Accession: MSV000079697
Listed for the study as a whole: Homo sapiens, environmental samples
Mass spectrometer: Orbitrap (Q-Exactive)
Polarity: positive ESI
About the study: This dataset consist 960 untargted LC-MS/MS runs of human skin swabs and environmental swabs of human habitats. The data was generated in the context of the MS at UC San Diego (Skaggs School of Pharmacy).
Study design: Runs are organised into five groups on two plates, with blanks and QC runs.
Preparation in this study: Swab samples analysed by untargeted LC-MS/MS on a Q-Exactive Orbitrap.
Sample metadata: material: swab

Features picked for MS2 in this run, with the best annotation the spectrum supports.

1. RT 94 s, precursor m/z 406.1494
104.0709;259 <C4H10NO2+>, 123.0442;155 <C7H7O2+>, 139.0407;94,
147.0439;64 <C9H7O2+>, 151.0388;503 <C8H7O3+>, 165.0547;64 <C9H9O3+>,
181.0495;79 <C9H9O4+>, 303.0859;999 <C16H15O6+>, 304.0893;220,
347.1671;179
Annotation: Likely formula C20H23NO8 ([M+H]+, ion C20H24NO8+). Likely class: Flavonoids.
Candidates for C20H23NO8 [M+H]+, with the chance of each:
O=C(O)CCCNCc1c(O)cc(O)c2c1OC(c1ccc(O)c(O)c1)C(O)C2 (in silico), p=0.20
other, p=0.80

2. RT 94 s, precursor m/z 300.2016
89.0601;999 <C4H9O2+ from *CCOCCO>, 90.0634;50, 133.0859;614,
134.0892;50, 177.1119;187, 195.1224;36,
239.1485;36, 283.1747;535 <C12H27O7+ (NH3 lost)>, 284.1780;94
Annotation: C12H26O7, seen as [M+NH4]+; assigned to Hexaethylene glycol, OCCOCCOCCOCCOCCOCCO. Likely class: Organooxygen compounds.
Candidates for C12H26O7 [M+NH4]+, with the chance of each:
Hexaethylene glycol, OCCOCCOCCOCCOCCOCCO, p=0.94
other, p=0.06

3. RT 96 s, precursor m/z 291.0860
123.0441;509 <C7H7O2+>, 124.0474;46, 139.0388;999 <C7H7O3+>,
140.0421;89, 147.0439;180 <C9H7O2+>, 161.0595;50 <C10H9O2+>,
165.0545;168 <C9H9O3+>, 179.0700;32 <C10H11O3+>, 207.0650;98 <C11H11O4+ (C4H4O2 lost)>,
291.0860;55 <precursor>
Annotation: epicatechin, C15H14O6, [M+H]+, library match (level 2). SMILES Oc1cc(O)c2c(c1)OC(c1ccc(O)c(O)c1)C(O)C2 Ambiguous: 3`,4,4`,5,7-Pentahydroxyflavan (Oc1cc(O)c2c(c1)OC(c1ccc(O)c(O)c1)CC2O) fits too. (Flavonoids)

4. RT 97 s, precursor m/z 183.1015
93.0703;330 <C7H9+ (C3H6O3 lost)>, 95.0859;275 <C7H11+ (C3H4O3 lost)>, 97.0651;355 <C6H9O+ (C4H6O2 lost)>,
99.0444;404 <C5H7O2+ (C5H8O lost)>, 123.0805;502 <C8H11O+ (C2H4O2 lost)>, 125.0597;999 <C7H9O2+ (C3H6O lost)>,
137.0960;466 <C9H13O+ (CH2O2 lost)>, 153.0544;530 <C8H9O3+ (C2H6 lost)>, 165.0909;735 <C10H13O2+ (H2O lost)>,
183.1013;411 <precursor>
Annotation: The ion is C10H15O3+. May be an in-source fragment.

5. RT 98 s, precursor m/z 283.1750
89.0602;999 <C4H9O2+ from *CCOCCO>, 90.0635;53, 133.0859;495,
134.0891;39, 177.1120;105 <C8H17O4+ from *CCOCCOCCOCCO>, 283.1746;93 <precursor>
Annotation: Level 2: Hexaethylene glycol | C12H26O7 | [M+H]+ | OCCOCCOCCOCCOCCOCCO. Belongs to Organic oxygen compounds > Organooxygen compounds. Possibly an in-source product of 2.

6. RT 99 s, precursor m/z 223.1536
81.0704;244 <C6H9+>, 87.0445;277 <C4H7O2+>, 89.0602;999 <C4H9O2+>,
99.0444;64 <C5H7O2+>, 99.0808;756 <C6H11O+>, 107.0705;355 <C4H11O3+>,
117.0911;122 <C6H13O2+>, 149.0960;77, 207.0999;64,
223.1530;203 <precursor>
Annotation: The ion is C10H23O5+.

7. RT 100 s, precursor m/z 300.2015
89.0602;999 <C4H9O2+ from *CCOCCO>, 90.0635;55, 116.0709;46,
133.0859;580, 134.0891;47, 177.1120;187,
182.1175;62 <C10H16NO2+>, 283.1747;554 <C12H27O7+ (NH3 lost)>, 284.1284;69,
284.1777;86
Annotation: C12H26O7, seen as [M+NH4]+; assigned to Hexaethylene glycol, OCCOCCOCCOCCOCCOCCO. Likely class: Organooxygen compounds.
Candidates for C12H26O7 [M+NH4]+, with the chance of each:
Hexaethylene glycol, OCCOCCOCCOCCOCCOCCO, p=0.92
other, p=0.08

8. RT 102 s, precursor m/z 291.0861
123.0441;497 <C7H7O2+>, 124.0474;46, 139.0388;999 <C7H7O3+>,
140.0421;92, 147.0439;180 <C9H7O2+>, 161.0595;50 <C10H9O2+>,
165.0544;170 <C9H9O3+>, 179.0700;35 <C10H11O3+>, 207.0648;93 <C11H11O4+ (C4H4O2 lost)>,
291.0858;59 <precursor>
Annotation: epicatechin, C15H14O6, [M+H]+, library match (level 2). SMILES Oc1cc(O)c2c(c1)OC(c1ccc(O)c(O)c1)C(O)C2 Ambiguous: 3`,4,4`,5,7-Pentahydroxyflavan (Oc1cc(O)c2c(c1)OC(c1ccc(O)c(O)c1)CC2O) fits too. (Phenylpropanoids and polyketides > Flavonoids)

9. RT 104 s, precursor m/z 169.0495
81.0704;95 <C6H9+ (C2O4 lost)>, 109.0287;319 <C6H5O2+ (C2H4O2 lost)>, 109.0651;135,
111.0443;89 <C6H7O2+ (C2H2O2 lost)>, 123.0806;99, 126.0312;194 <C6H6O3+•>,
141.0545;999 <C7H9O3+ (CO lost)>, 142.0579;86, 155.0338;99 <C7H7O4+ (CH2 lost)>,
169.0494;765 <precursor>
Annotation: The ion is C8H9O4+.

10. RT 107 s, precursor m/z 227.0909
109.0651;105 <C7H9O+>, 139.0753;157 <C8H11O2+ (C3H4O3 lost)>, 166.0623;213 <C9H10O3+•>,
167.0702;999 <C9H11O3+ (C2H4O2 lost)>, 168.0736;118, 178.0623;635 <C10H10O3+•>,
181.0857;213 <C10H13O3+ (CH2O2 lost)>, 195.0650;235 <C10H11O4+ (CH4O lost)>, 209.0807;502 <C11H13O4+ (H2O lost)>,
227.0907;296 <precursor>
Annotation: The ion is C11H15O5+. May be an in-source fragment.

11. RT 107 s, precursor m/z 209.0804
95.0495;120 <C6H7O+>, 99.0444;338 <C5H7O2+>, 166.0622;189 <C9H10O3+•>,
169.1222;106, 178.0623;583 <C10H10O3+•>, 179.0338;212 <C9H7O4+ (C2H6 lost)>,
181.0857;162 <C10H13O3+ (CO lost)>, 194.0573;999 <C10H10O4+•>, 195.0606;126,
209.0803;397 <precursor>
Annotation: The ion is C11H13O4+. May be an in-source fragment.

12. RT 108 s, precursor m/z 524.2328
153.0546;123 <C8H9O3+>, 167.0727;68, 185.0807;999 <C9H13O4+>,
186.0844;115, 195.1012;140 <C11H15O3+>, 197.0839;59,
209.0840;149 <C14H11NO+•>, 213.1152;77, 227.0948;82,
281.1018;97 <C14H17O6+>
Annotation: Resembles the [M+NH4]+ spectrum of Kelampayoside A (COc1cc(OC2OC(COC3OCC(O)(CO)C3O)C(O)C(O)C2O)cc(OC)c1OC, m/z 496.2025); the precursor differs by +C2H4. Likely C22H34O13, observed as [M+NH4]+. The scaffold is a hypothesis.

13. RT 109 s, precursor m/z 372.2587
89.0602;999 <C4H9O2+>, 90.0635;57, 133.0859;928,
134.0892;72, 177.1119;301 <C8H17O4+>, 221.1380;69,
239.1487;63 <C10H23O6+>, 327.2009;900 <C14H31O8+ (C2H7N lost)>, 328.2043;177,
372.2590;137 <precursor>
Annotation: Likely formula C16H34O8 ([M+NH4]+, ion C16H38NO8+). Likely class: Organooxygen compounds.
Candidates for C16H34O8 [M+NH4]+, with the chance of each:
CCOCCOCCOCCOCCOCCOCCOCCO, p=0.20
other, p=0.80

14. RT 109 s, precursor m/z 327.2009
87.0445;30, 89.0602;999 <C4H9O2+>, 90.0634;46,
133.0859;573, 134.0892;47, 177.1120;123 <C8H17O4+>,
327.2015;81 <precursor>
Annotation: The ion is C14H31O8+. Likely class: Organooxygen compounds.

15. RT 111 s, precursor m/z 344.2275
89.0602;999 <C4H9O2+ from *CCOCCO>, 90.0634;48, 133.0859;761,
134.0892;57, 177.1119;194 <C8H17O4+ from *CCOCCOCCOCCO>, 239.1485;37,
327.2007;400 <C14H31O8+ (NH3 lost)>, 328.2042;84
Annotation: C14H30O8, seen as [M+NH4]+; assigned to heptaethylene glycol, OCCOCCOCCOCCOCCOCCOCCO. Likely class: Organooxygen compounds.
Candidates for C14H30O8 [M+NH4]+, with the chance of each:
heptaethylene glycol, OCCOCCOCCOCCOCCOCCOCCO, p=0.96
other, p=0.04

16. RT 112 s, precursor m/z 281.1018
81.0340;760 <C5H5O+>, 191.0700;199 <C11H11O3+ (C3H6O3 lost)>, 204.0778;238 <C12H12O3+•>,
209.0805;162 <C11H13O4+ (C3H4O2 lost)>, 220.0724;193 <C12H12O4+•>, 221.0805;554 <C12H13O4+ (C2H4O2 lost)>,
235.0960;254 <C13H15O4+ (CH2O2 lost)>, 263.0910;999 <C14H15O5+ (H2O lost)>, 264.0944;191,
281.1013;233 <precursor>
Annotation: The ion is C14H17O6+.

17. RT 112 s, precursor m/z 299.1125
185.0807;163 <C9H13O4+>, 192.0779;268 <C11H12O3+•>, 194.0573;999 <C10H10O4+•>,
197.0806;242 <C10H13O4+>, 209.0806;474 <C11H13O4+ (C3H6O3 lost)>, 223.0961;191 <C12H15O4+ (C2H4O3 lost)>,
235.0961;188 <C13H15O4+ (CH2O2 + H2O lost)>, 236.0712;152, 251.0911;422 <C13H15O5+ (CH4O2 lost)>,
263.0909;151 <C14H15O5+ (2 H2O lost)>
Annotation: Likely formula C14H18O7 ([M+H]+, ion C14H19O7+).

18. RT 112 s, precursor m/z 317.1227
167.0701;245 <C9H11O3+>, 178.0622;187 <C10H10O3+•>, 182.0572;298 <C9H10O4+•>,
185.0806;265 <C9H13O4+>, 194.0572;999 <C10H10O4+•>, 197.0806;752 <C10H13O4+>,
209.0805;797 <C11H13O4+>, 251.0909;206 <C13H15O5+ (CH6O3 lost)>, 263.0909;457 <C14H15O5+ (3 H2O lost)>,
281.1014;255 <C14H17O6+ (2 H2O lost)>
Annotation: Likely formula C14H20O8 ([M+H]+, ion C14H21O8+).

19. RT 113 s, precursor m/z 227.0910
99.0444;177 <C5H7O2+>, 109.0650;129 <C7H9O+>, 139.0752;150 <C8H11O2+ (C3H4O3 lost)>,
166.0623;201 <C9H10O3+•>, 167.0701;999 <C9H11O3+ (C2H4O2 lost)>, 178.0623;599 <C10H10O3+•>,
181.0856;183 <C10H13O3+ (CH2O2 lost)>, 195.0650;219 <C10H11O4+ (CH4O lost)>, 209.0806;487 <C11H13O4+ (H2O lost)>,
227.0905;324 <precursor>
Annotation: The ion is C11H15O5+.

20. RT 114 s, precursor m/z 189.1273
99.0444;151, 119.0857;100 <C9H11+ (C4H6O lost)>, 145.1011;218 <C11H13+ (C2H4O lost)>,
147.1168;217 <C11H15+ (C2H2O lost)>, 156.0933;211 <C12H12+•>, 159.1168;98 <C12H15+ (CH2O lost)>,
167.9769;110, 171.1167;493 <C13H15+ (H2O lost)>, 172.1200;89,
189.1273;999 <precursor>
Annotation: The ion is C13H17O+.

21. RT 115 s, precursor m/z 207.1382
85.0289;920 <C4H5O2+>, 99.0444;705 <C5H7O2+>, 119.0857;292 <C9H11+ (C4H8O2 lost)>,
123.0805;258 <C8H11O+ (C5H8O lost)>, 123.1169;899 <C9H15+ (C4H4O2 lost)>, 147.1167;412 <C11H15+ (C2H4O2 lost)>,
149.0960;542 <C10H13O+ (C3H6O lost)>, 189.1272;240 <C13H17O+ (H2O lost)>, 194.0573;254,
207.1378;999 <precursor>
Annotation: The ion is C13H19O2+.

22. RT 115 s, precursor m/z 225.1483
81.0704;102 <C6H9+>, 85.0289;868 <C4H5O2+>, 109.1014;147 <C8H13+>,
121.1012;112 <C9H13+>, 123.0807;101 <C8H11O+>, 123.1169;999 <C9H15+>,
124.1202;113, 149.0960;158 <C10H13O+ (C3H8O2 lost)>, 167.0701;167 <C9H11O3+ (C4H10 lost)>,
207.1377;277 <C13H19O2+ (H2O lost)>
Annotation: The ion is C13H21O3+.

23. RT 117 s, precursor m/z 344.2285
86.0970;69, 89.0602;999 <C4H9O2+ from *CCOCCO>, 123.0441;94 <C7H7O2+>,
133.0859;739, 177.1146;194 <C11H15NO+•>, 187.1107;179,
215.1027;106, 264.1749;66, 327.2008;419 <C14H31O8+ (NH3 lost)>,
328.2066;91
Annotation: C14H30O8, seen as [M+NH4]+; assigned to heptaethylene glycol, OCCOCCOCCOCCOCCOCCOCCO. Likely class: Organooxygen compounds.
Candidates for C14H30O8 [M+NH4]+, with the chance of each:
heptaethylene glycol, OCCOCCOCCOCCOCCOCCOCCO, p=0.92
other, p=0.08

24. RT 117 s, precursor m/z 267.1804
81.0704;113 <C6H9+>, 87.0445;85 <C4H7O2+>, 89.0602;999 <C4H9O2+>,
99.0808;484 <C6H11O+>, 133.0859;827, 134.0892;63,
151.0964;273 <C6H15O4+>, 209.1170;83, 249.1693;86 <C12H25O5+ (H2O lost)>,
267.1797;324 <precursor>
Annotation: The ion is C12H27O6+.

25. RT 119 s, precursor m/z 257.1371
95.0495;121 <C6H7O+>, 99.0444;195 <C5H7O2+>, 105.0702;200 <C8H9+>,
109.0663;125, 111.0806;119 <C7H11O+>, 123.0806;119 <C8H11O+>,
133.0648;636 <C9H9O+>, 137.0597;999 <C8H9O2+>, 165.0908;410 <C10H13O2+ (C3H8O3 lost)>,
257.1396;243 <precursor>
Annotation: Likely formula C13H20O5 ([M+H]+, ion C13H21O5+).
Candidates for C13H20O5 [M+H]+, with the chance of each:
2-[4-(3-Hydroxypropyl)-2-methoxyphenoxy]-1,3-propanediol, COc1cc(CCCO)ccc1OC(CO)CO, p=0.18
other, p=0.82

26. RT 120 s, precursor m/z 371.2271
87.0445;40, 89.0601;999 <C4H9O2+>, 90.0634;49,
133.0859;603, 134.0891;46, 177.1119;142 <C8H17O4+>,
371.2272;50 <precursor>
Annotation: The ion is C16H35O9+. Likely class: Organooxygen compounds.

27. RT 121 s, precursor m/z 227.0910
95.0859;117 <C7H11+>, 123.0805;116 <C8H11O+>, 140.0467;417 <C7H8O3+•>,
155.0701;920 <C8H11O3+ (C3H4O2 lost)>, 156.0737;104, 167.0702;281 <C9H11O3+ (C2H4O2 lost)>,
181.0493;999 <C9H9O4+ (C2H6O lost)>, 182.0526;122, 209.0806;365 <C11H13O4+ (H2O lost)>,
227.0914;312 <precursor>
Annotation: Likely formula C11H14O5 ([M+H]+, ion C11H15O5+). Likely class: Organooxygen compounds.
Candidates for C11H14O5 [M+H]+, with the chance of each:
COc1cc(C(=O)CCO)cc(OC)c1O, p=0.40
other, p=0.60

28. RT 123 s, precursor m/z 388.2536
87.0445;37, 89.0602;999 <C4H9O2+ from *CCOCCO>, 90.0634;50,
133.0859;706, 134.0892;60, 177.1119;238 <C8H17O4+ from *CCOCCOCCOCCO>,
221.1380;32, 327.2009;36, 371.2270;313 <C16H35O9+ (NH3 lost)>,
372.2305;77
Annotation: C16H34O9, seen as [M+NH4]+; assigned to Octaethylene glycol, OCCOCCOCCOCCOCCOCCOCCOCCO. Likely class: Organooxygen compounds.
Candidates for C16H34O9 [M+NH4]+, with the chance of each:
Octaethylene glycol, OCCOCCOCCOCCOCCOCCOCCOCCO, p=0.91
other, p=0.09

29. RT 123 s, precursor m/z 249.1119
105.0337;68 <C7H5O+>, 129.0699;66 <C10H9+>, 131.0855;116 <C10H11+>,
159.0803;187 <C11H11O+ (C3H6O3 lost)>, 161.0959;69 <C11H13O+ (C3H4O3 lost)>, 187.0752;175 <C12H11O2+ (C2H6O2 lost)>,
189.0908;117 <C12H13O2+ (C2H4O2 lost)>, 204.0776;95 <C12H12O3+•>, 231.1015;74 <C14H15O3+ (H2O lost)>,
249.1115;999 <precursor>
Annotation: The ion is C14H17O4+.

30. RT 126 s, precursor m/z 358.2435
86.0969;83, 87.0445;99 <C4H7O2+>, 89.0602;999 <C4H9O2+>,
123.0440;70 <C7H7O2+>, 133.0858;681, 134.0891;61,
177.1120;199 <C8H17O4+>, 197.1198;178, 313.1057;121,
341.2167;211 <C15H33O8+ (NH3 lost)>
Annotation: Likely formula C15H32O8 ([M+NH4]+, ion C15H36NO8+). Likely class: Organooxygen compounds.
Candidates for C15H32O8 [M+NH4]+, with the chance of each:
COCCOCCOCCOCCOCCOCCOCCO, p=0.30
OCCCOCCOCCOCCOCCOCCOCCO, p=0.19
CC(O)COCCOCCOCCOCCOCCOCCO, p=0.17
CC(CO)OCCOCCOCCOCCOCCOCCO (in silico), p=0.03
other, p=0.31

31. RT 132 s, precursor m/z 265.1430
99.0444;139 <C5H7O2+>, 111.0443;313 <C6H7O2+>, 145.1010;145 <C11H13+>,
147.0802;182 <C10H11O+>, 159.0803;144 <C11H11O+>, 175.0752;272 <C11H11O2+ (C4H10O2 lost)>,
187.1116;154 <C13H15O+ (C2H6O3 lost)>, 193.0858;420 <C11H13O3+ (C4H8O lost)>, 249.1466;195,
265.1427;999 <precursor>
Annotation: The ion is C15H21O4+.

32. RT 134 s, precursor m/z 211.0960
86.0969;234, 93.0703;261 <C7H9+>, 99.0444;307 <C5H7O2+>,
133.1010;207, 135.0804;181 <C9H11O+ (C2H4O3 lost)>, 149.0596;311 <C9H9O2+ (C2H6O2 lost)>,
153.0909;340 <C9H13O2+ (C2H2O2 lost)>, 167.0701;999 <C9H11O3+ (C2H4O lost)>, 181.0858;258 <C10H13O3+ (CH2O lost)>,
211.0959;513 <precursor>
Annotation: Formula C11H14O4 ([M+H]+), rings plus double bonds: 5. No structure assigned.

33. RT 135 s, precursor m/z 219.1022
131.0855;212 <C10H11+ (C3H4O3 lost)>, 141.0699;117 <C11H9+ (C2H6O3 lost)>, 157.0647;143 <C11H9O+ (C2H6O2 lost)>,
159.0804;235 <C11H11O+ (C2H4O2 lost)>, 174.0673;348 <C11H10O2+•>, 175.0746;127 <C11H11O2+ (C2H4O lost)>,
189.0909;849 <C12H13O2+ (CH2O lost)>, 190.0972;139, 201.0908;331 <C13H13O2+ (H2O lost)>,
219.1013;999 <precursor>
Annotation: The ion is C13H15O3+.

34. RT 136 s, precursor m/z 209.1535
93.0703;441 <C7H9+>, 99.0444;813 <C5H7O2+>, 99.0808;341 <C6H11O+>,
123.0805;999 <C8H11O+ (C5H10O lost)>, 125.0961;432 <C8H13O+ (C5H8O lost)>, 133.1011;710,
151.1116;767 <C10H15O+ (C3H6O lost)>, 153.0908;589 <C9H13O2+ (C4H8 lost)>, 167.0701;355,
209.1533;413 <precursor>
Annotation: The ion is C13H21O2+.

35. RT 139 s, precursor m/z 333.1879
97.1015;16 <C7H13+>, 125.0962;16 <C8H13O+>, 215.1276;356 <C11H19O4+>,
216.1308;32, 333.1878;999 <precursor>
Annotation: Likely formula C14H30O7 ([M+Na]+, ion C14H30NaO7+). Another ion of the same compound would help confirm this.

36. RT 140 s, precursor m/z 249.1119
129.0700;60 <C10H9+>, 131.0856;103 <C10H11+>, 157.0647;51 <C11H9O+ (C3H8O3 lost)>,
159.0803;214 <C11H11O+ (C3H6O3 lost)>, 161.0959;62 <C11H13O+ (C3H4O3 lost)>, 187.0752;180 <C12H11O2+ (C2H6O2 lost)>,
189.0909;92 <C12H13O2+ (C2H4O2 lost)>, 204.0778;96 <C12H12O3+•>, 231.1012;70 <C14H15O3+ (H2O lost)>,
249.1118;999 <precursor>
Annotation: The ion is C14H17O4+.

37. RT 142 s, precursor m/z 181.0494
85.0289;60 <C4H5O2+ (C5H4O2 lost)>, 95.0495;212 <C6H7O+ (C3H2O3 lost)>, 110.0365;45 <C6H6O2+•>,
113.9639;45, 123.0441;304 <C7H7O2+ (C2H2O2 lost)>, 125.0597;56 <C7H9O2+ (C2O2 lost)>,
140.0467;71 <C7H8O3+•>, 155.0701;109, 171.0650;187,
181.0493;999 <precursor>
Annotation: The ion is C9H9O4+. May be an in-source fragment.

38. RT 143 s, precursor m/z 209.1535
93.0703;389 <C7H9+>, 99.0444;643 <C5H7O2+>, 99.0808;511 <C6H11O+>,
123.0805;999 <C8H11O+ (C5H10O lost)>, 125.0962;382 <C8H13O+ (C5H8O lost)>, 133.1011;655,
135.0804;319 <C9H11O+ (C4H10O lost)>, 151.1116;859 <C10H15O+ (C3H6O lost)>, 153.0908;416 <C9H13O2+ (C4H8 lost)>,
209.1534;373 <precursor>
Annotation: The ion is C13H21O2+.
